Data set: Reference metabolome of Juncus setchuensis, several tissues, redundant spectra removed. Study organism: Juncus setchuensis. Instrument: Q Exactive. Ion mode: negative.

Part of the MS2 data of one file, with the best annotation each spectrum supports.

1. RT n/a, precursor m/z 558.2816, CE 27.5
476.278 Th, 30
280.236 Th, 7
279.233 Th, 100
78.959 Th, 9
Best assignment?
No annotation.

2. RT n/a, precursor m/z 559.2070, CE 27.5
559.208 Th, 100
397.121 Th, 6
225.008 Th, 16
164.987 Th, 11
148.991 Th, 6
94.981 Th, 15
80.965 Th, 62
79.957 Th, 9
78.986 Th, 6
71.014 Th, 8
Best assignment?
Ion formula C22H39O14S-; adduct and structure open. Estimated probability 0.96.
Assigned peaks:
71.014 C3H3O2-
78.986 CH3O2S-
80.965 HO3S-
94.981 CH3O3S-
148.991 C4H5O4S-
164.987 C4H5O5S-
225.008 C6H9O7S-
559.208 C22H39O14S- precursor

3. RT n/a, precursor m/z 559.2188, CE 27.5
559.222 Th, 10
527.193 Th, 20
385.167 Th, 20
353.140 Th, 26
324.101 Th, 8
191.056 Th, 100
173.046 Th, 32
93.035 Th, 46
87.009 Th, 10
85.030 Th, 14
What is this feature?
Likely formula C29H36O11 ([M-H]-, ion C29H35O11-). Estimated probability 0.97.
Assigned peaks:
85.030 C4H5O2-
87.009 C3H3O3-
93.035 C6H5O-
173.046 C7H9O5-
191.056 C7H11O6-
353.140 C21H21O5-
385.167 C22H25O6- loss of C7H10O5
527.193 C28H31O10- loss of CH4O
559.222 C29H35O11- precursor

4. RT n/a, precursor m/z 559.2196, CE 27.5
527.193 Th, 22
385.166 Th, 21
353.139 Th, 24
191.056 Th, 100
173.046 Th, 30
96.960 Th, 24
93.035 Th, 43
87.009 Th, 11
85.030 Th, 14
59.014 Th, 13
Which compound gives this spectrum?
Likely formula C29H36O11 ([M-H]-, ion C29H35O11-). Estimated probability 0.97.
Assigned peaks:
59.014 C2H3O2-
85.030 C4H5O2-
87.009 C3H3O3-
93.035 C6H5O-
173.046 C7H9O5-
191.056 C7H11O6-
353.139 C21H21O5-
385.166 C22H25O6- loss of C7H10O5
527.193 C28H31O10- loss of CH4O

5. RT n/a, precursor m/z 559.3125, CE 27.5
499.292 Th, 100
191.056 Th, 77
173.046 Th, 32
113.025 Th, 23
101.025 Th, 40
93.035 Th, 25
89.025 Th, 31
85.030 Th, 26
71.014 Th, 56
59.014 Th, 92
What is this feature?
Ion formula C28H47O11-; adduct and structure open. Likely class: Prenol lipids. Estimated probability 1.00.
Assigned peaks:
59.014 C2H3O2-
71.014 C3H3O2-
85.030 C4H5O2-
89.025 C3H5O3-
93.035 C6H5O-
101.025 C4H5O3-
113.025 C5H5O3-
173.046 C7H9O5-
191.056 C7H11O6-
499.292 C26H43O9- loss of C2H4O2

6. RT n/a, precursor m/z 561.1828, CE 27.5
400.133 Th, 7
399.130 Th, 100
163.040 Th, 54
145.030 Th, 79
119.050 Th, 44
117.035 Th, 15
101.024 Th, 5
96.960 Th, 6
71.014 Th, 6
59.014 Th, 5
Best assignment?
Ion formula C24H33O15-; adduct and structure open. Estimated probability 0.99.
Assigned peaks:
59.014 C2H3O2-
71.014 C3H3O2-
101.024 C4H5O3-
117.035 C8H5O-
119.050 C8H7O-
145.030 C9H5O2-
163.040 C9H7O3-
399.130 C18H23O10- loss of C6H10O5

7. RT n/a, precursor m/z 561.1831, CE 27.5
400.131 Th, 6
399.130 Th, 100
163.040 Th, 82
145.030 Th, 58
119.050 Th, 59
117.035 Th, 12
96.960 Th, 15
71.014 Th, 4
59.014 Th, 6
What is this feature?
Likely formula C24H34O15 ([M-H]-, ion C24H33O15-). Estimated probability 0.99.
Assigned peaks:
59.014 C2H3O2-
71.014 C3H3O2-
117.035 C8H5O-
119.050 C8H7O-
145.030 C9H5O2-
163.040 C9H7O3-
399.130 C18H23O10- loss of C6H10O5

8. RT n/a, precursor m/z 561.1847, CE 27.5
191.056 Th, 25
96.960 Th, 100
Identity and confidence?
Unassigned.

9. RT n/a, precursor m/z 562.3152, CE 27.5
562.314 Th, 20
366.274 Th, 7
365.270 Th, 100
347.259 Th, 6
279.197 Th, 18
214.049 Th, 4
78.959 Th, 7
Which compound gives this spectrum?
Likely formula C27H50NO9P ([M-H]-, ion C27H49NO9P-). Estimated probability 0.96.
Assigned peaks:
78.959 O3P-
214.049 C5H13NO6P-
279.197 C17H27O3-
365.270 C22H37O4- loss of C5H12NO5P
562.314 C27H49NO9P- precursor

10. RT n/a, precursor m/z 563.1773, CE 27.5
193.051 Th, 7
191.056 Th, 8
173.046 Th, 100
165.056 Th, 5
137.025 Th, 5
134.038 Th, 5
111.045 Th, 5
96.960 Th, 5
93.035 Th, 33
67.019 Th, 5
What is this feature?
Likely formula C27H32O13 ([M-H]-, ion C27H31O13-). Estimated probability 0.99.
Assigned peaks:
67.019 C4H3O-
93.035 C6H5O-
111.045 C6H7O2-
137.025 C7H5O3-
165.056 C9H9O3-
173.046 C7H9O5-
191.056 C7H11O6-
193.051 C10H9O4-

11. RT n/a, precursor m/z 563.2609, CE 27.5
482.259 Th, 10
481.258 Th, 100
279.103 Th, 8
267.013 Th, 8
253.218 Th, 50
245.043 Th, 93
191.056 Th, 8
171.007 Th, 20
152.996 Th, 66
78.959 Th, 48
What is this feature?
Not annotated.

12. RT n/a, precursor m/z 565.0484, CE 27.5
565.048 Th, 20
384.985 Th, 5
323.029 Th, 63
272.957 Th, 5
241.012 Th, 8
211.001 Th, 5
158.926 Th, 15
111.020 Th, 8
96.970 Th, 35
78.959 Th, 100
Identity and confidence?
Neutral formula C15H24N2O17P2 ([M-H]-); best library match Uridine diphosphate glucose, SMILES O=c1ccn(C2OC(COP(=O)(O)OP(=O)(O)OC3OC(CO)C(O)C(O)C3O)C(O)C2O)c(=O)[nH]1. A positional isomer or stereoisomer could give the same spectrum. Belongs to Nucleosides, nucleotides, and analogues > Pyrimidine nucleotides.
Assigned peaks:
78.959 O3P-
96.970 H2O4P-
111.020 C4H3N2O2-
211.001 C5H8O7P-
241.012 C6H10O8P-
272.957 C5H7O9P2-
323.029 C9H12N2O9P-
384.985 C9H11N2O11P2- loss of C6H12O6
565.048 C15H23N2O17P2- precursor

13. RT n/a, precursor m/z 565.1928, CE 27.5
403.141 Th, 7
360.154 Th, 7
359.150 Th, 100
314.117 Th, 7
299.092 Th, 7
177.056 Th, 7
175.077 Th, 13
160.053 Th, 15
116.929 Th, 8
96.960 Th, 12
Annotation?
Likely formula C27H34O13 ([M-H]-, ion C27H33O13-). Likely class: Lignan glycosides. Estimated probability 0.97.
Assigned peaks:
160.053 C10H8O2-•
175.077 C11H11O2-
177.056 C10H9O3-
299.092 C17H15O5-
359.150 C20H23O6-
403.141 C21H23O8- loss of C6H10O5

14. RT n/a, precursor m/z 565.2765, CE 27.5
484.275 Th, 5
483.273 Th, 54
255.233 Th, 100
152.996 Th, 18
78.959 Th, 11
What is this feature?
No confident match or formula.

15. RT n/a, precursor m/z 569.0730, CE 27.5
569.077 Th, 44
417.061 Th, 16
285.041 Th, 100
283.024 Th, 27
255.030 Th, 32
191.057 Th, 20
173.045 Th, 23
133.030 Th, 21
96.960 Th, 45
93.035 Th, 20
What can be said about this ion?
Ion formula C30H17O12-; adduct and structure open. Estimated probability 0.99.
Assigned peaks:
93.035 C6H5O-
133.030 C8H5O2-
285.041 C15H9O6-
569.077 C30H17O12- precursor

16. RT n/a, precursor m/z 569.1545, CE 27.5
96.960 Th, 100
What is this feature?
Unassigned.

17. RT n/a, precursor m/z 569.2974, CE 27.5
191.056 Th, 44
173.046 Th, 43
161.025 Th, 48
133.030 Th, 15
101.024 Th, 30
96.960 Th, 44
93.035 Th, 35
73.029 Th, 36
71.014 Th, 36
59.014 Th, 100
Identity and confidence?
Ion formula C29H45O11-; adduct and structure open. Estimated probability 0.95.
Assigned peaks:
59.014 C2H3O2-
71.014 C3H3O2-
73.029 C3H5O2-
93.035 C6H5O-
101.024 C4H5O3-
133.030 C8H5O2-
161.025 C9H5O3-
173.046 C7H9O5-
191.056 C7H11O6-

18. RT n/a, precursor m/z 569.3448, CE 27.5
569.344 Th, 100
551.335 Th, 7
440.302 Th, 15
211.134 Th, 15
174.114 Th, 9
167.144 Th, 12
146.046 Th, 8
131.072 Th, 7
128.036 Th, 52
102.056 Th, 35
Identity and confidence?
Precursor ion composition C29H49N2O9-; no structure assigned.
Assigned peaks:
102.056 C4H8NO2-
128.036 C5H6NO3-
131.072 C6H11O3-
146.046 C5H8NO4-
167.144 C11H19O-
174.114 C8H16NO3-
211.134 C12H19O3-
440.302 C24H42NO6- loss of C5H7NO3
551.335 C29H47N2O8- loss of H2O
569.344 C29H49N2O9- precursor

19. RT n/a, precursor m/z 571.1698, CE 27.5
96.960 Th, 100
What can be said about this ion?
Not annotated.

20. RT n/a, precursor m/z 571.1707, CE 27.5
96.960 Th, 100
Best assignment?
Not annotated.

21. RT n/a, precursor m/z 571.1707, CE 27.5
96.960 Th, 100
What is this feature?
No annotation.

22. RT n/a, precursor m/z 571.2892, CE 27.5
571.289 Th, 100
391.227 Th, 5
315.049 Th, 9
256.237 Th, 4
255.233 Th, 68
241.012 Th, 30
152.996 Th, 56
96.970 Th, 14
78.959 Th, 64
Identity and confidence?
[M-H]- of LPI 16:0, C25H49O12P (rule-based lipid annotation).
Assigned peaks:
78.959 O3P-
96.970 H2O4P-
152.996 C3H6O5P-
241.012 C6H10O8P-
255.233 C16H31O2-
315.049 C9H16O10P-
391.227 C19H36O6P- loss of C6H12O6
571.289 C25H48O12P- precursor

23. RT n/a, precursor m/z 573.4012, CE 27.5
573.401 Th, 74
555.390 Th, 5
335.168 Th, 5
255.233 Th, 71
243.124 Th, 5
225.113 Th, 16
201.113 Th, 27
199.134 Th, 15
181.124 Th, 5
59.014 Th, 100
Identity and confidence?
Likely formula C31H58O9 ([M-H]-, ion C31H57O9-). Estimated probability 0.70.
Assigned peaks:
59.014 C2H3O2-
181.124 C11H17O2-
199.134 C11H19O3-
201.113 C10H17O4-
225.113 C12H17O4-
243.124 C12H19O5-
255.233 C16H31O2-
555.390 C31H55O8- loss of H2O
573.401 C31H57O9- precursor

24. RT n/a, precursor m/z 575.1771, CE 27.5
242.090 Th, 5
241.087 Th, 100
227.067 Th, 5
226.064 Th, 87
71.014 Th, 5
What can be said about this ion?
No confident match or formula.

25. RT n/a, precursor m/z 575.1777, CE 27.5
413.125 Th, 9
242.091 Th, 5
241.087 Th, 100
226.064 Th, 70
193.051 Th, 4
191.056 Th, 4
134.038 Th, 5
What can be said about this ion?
Unassigned.

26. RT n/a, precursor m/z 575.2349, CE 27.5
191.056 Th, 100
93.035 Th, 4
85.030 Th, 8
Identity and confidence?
Ion formula C26H39O14-; adduct and structure open. Estimated probability 0.93.
Assigned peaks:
85.030 C4H5O2-
93.035 C6H5O-
191.056 C7H11O6-

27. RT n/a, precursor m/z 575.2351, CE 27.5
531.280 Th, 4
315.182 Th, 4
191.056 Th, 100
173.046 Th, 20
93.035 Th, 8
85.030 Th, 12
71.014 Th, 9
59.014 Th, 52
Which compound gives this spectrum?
Ion formula C26H39O14-; adduct and structure open. Estimated probability 0.93.
Assigned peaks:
59.014 C2H3O2-
71.014 C3H3O2-
85.030 C4H5O2-
93.035 C6H5O-
173.046 C7H9O5-
191.056 C7H11O6-
315.182 C16H27O6-

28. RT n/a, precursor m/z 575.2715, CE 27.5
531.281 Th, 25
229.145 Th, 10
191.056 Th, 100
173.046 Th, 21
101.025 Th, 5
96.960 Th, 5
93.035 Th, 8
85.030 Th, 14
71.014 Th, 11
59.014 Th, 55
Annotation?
Likely formula C27H44O13 ([M-H]-, ion C27H43O13-). Estimated probability 0.96.
Assigned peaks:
59.014 C2H3O2-
71.014 C3H3O2-
85.030 C4H5O2-
93.035 C6H5O-
101.025 C4H5O3-
173.046 C7H9O5-
191.056 C7H11O6-
229.145 C12H21O4-
531.281 C26H43O11- loss of CO2

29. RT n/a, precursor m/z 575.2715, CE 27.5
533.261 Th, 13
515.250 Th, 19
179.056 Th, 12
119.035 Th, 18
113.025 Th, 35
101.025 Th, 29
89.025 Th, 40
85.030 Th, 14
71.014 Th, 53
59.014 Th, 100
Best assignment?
Ion formula C27H43O13-; adduct and structure open. Estimated probability 1.00.
Assigned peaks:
59.014 C2H3O2-
71.014 C3H3O2-
85.030 C4H5O2-
89.025 C3H5O3-
101.025 C4H5O3-
113.025 C5H5O3-
119.035 C4H7O4-
179.056 C6H11O6-
515.250 C25H39O11- loss of C2H4O2
533.261 C25H41O12- loss of C2H2O

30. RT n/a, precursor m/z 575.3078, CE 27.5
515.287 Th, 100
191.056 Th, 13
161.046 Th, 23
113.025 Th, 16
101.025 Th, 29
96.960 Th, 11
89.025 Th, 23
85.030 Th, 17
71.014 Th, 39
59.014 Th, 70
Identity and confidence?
Ion formula C28H47O12-; adduct and structure open. Likely class: Prenol lipids. Estimated probability 0.99.
Assigned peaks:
59.014 C2H3O2-
71.014 C3H3O2-
85.030 C4H5O2-
89.025 C3H5O3-
101.025 C4H5O3-
113.025 C5H5O3-
161.046 C6H9O5-
191.056 C7H11O6-
515.287 C26H43O10- loss of C2H4O2

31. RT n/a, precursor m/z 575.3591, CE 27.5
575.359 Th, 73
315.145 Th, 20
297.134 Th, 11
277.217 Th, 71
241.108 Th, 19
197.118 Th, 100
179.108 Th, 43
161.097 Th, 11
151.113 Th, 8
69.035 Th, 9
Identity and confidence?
Likely formula C33H52O8 ([M-H]-, ion C33H51O8-). Likely class: Glycerolipids. Estimated probability 0.97.
Assigned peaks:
69.035 C4H5O-
151.113 C10H15O-
161.097 C11H13O-
179.108 C11H15O2-
197.118 C11H17O3-
241.108 C12H17O5-
277.217 C18H29O2-
575.359 C33H51O8- precursor

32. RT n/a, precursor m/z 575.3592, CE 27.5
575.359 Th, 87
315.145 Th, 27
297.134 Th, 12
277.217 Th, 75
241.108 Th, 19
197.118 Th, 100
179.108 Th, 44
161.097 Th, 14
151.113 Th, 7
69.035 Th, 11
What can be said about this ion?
Likely formula C33H52O8 ([M-H]-, ion C33H51O8-). Likely class: Glycerolipids. Estimated probability 0.97.
Assigned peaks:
69.035 C4H5O-
151.113 C10H15O-
161.097 C11H13O-
179.108 C11H15O2-
197.118 C11H17O3-
241.108 C12H17O5-
277.217 C18H29O2-
297.134 C15H21O6-
315.145 C15H23O7-
575.359 C33H51O8- precursor

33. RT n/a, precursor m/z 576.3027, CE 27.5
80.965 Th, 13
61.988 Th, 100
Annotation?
Not annotated.

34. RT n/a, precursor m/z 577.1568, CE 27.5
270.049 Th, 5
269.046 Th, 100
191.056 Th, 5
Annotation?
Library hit: Rhoifolin; C27H30O14; [M-H]-; CC1OC(OC2C(Oc3cc(O)c4c(=O)cc(-c5ccc(O)cc5)oc4c3)OC(CO)C(O)C2O)C(O)C(O)C1O. The spectrum does not separate it from CC1OC(OC2OC(COc3cc(O)c4c(=O)cc(-c5ccc(O)cc5)oc4c3)C(O)C(O)C2O)C(O)C(O)C1O.
Assigned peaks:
269.046 C15H9O5-

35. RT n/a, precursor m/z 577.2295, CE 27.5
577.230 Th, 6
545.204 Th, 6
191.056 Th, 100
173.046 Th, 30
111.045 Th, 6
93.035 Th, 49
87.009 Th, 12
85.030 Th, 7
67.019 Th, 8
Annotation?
Likely formula C29H38O12 ([M-H]-, ion C29H37O12-). Estimated probability 0.90.
Assigned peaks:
67.019 C4H3O-
85.030 C4H5O2-
87.009 C3H3O3-
93.035 C6H5O-
111.045 C6H7O2-
173.046 C7H9O5-
191.056 C7H11O6-
545.204 C28H33O11- loss of CH4O
577.230 C29H37O12- precursor

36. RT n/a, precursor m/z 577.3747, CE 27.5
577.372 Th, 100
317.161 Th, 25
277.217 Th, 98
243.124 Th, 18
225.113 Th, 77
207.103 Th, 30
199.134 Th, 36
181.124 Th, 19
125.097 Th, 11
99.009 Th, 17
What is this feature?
Unknown.

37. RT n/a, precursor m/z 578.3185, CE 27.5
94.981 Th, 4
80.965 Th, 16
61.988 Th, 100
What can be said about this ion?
No annotation.

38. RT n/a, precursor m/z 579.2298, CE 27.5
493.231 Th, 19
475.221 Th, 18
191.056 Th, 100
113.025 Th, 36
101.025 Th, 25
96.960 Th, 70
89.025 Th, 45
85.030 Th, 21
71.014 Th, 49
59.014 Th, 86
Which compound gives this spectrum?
Likely formula C25H40O15 ([M-H]-, ion C25H39O15-). Estimated probability 0.91.
Assigned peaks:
59.014 C2H3O2-
71.014 C3H3O2-
85.030 C4H5O2-
89.025 C3H5O3-
101.025 C4H5O3-
113.025 C5H5O3-
191.056 C7H11O6-
493.231 C22H37O12- loss of C3H2O3
